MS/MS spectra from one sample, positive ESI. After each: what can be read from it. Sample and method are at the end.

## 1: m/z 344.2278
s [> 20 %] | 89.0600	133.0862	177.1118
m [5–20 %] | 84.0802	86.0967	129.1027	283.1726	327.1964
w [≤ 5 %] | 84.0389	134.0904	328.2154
heptaethylene glycol, OCCOCCOCCOCCOCCOCCOCCO; C14H30O8, [M+NH4]+. No standard was run. Likely class: Organooxygen compounds. Confidence 0.94. RT 2.6 min.
Peak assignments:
- 89.0600 C4H9O2+ (piece *CCOCCO)
- 133.0862 C6H13O3+ (piece *CCOCCOCCO)
- 177.1118 C8H17O4+ (piece *CCOCCOCCOCCO)
Ranked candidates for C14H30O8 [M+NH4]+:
- 0.94 heptaethylene glycol, OCCOCCOCCOCCOCCOCCOCCO
- 0.06 other

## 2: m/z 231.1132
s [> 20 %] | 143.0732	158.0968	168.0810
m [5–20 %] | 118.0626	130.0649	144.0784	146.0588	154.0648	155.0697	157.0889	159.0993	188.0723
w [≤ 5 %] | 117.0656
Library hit: Tetrahydroharman-3-carboxylic acid; C13H14N2O2; [M+H]+; CC1NC(C(=O)O)Cc2c1[nH]c1ccccc21. Belongs to Alkaloids and derivatives / Harmala alkaloids. RT 1.8 min.
Peak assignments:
- 117.0656 C4H9N2O2+ loss of C9H6
- 130.0649 C9H8N+ indolylmethyl (quinolinium)
- 143.0732 C10H9N+•
- 154.0648 C11H8N+ loss of C2H7NO2
- 157.0889 C11H11N+•
- 158.0968 C11H12N+ loss of C2H3NO2
- 168.0810 C12H10N+ loss of CH5NO2

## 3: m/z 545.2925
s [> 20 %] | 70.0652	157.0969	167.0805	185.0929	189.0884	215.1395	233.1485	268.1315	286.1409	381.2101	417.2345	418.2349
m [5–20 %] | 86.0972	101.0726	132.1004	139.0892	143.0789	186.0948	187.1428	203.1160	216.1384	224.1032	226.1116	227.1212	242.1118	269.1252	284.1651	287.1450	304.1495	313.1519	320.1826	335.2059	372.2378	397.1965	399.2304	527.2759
C23H41N6O9+; most likely C23H40N6O9 as [M+H]+. No structure assigned. Confidence 0.92. RT 2.4 min.
Peak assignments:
- 70.0652 C4H8N+
- 86.0972 C5H12N+
- 157.0969 C7H13N2O2+
- 167.0805 C8H11N2O2+
- 189.0884 C8H9N6+
- 215.1395 C10H19N2O3+
- 216.1384 C14H18NO+
- 224.1032 C10H14N3O3+
- 269.1252 C11H17N4O4+
- 284.1651 C18H22NO2+
- 286.1409 C14H22O6+•
- 304.1495 C12H22N3O6+
- 335.2059 C16H31O7+
- 417.2345 C18H33N4O7+ loss of C5H8N2O2

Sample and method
Organism or sample type: Homo sapiens
Acquired on: maXis
Preparation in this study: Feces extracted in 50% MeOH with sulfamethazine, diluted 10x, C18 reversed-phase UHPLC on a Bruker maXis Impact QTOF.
Material: feces
Extract: 50% methanol
Method: C18 RP-UHPLC, Bruker maXis Impact
Clinical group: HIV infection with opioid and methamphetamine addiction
Treatment: with buffer
Data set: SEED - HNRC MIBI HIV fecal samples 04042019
Tags: CMI, SEED, HIV, fecal, Human
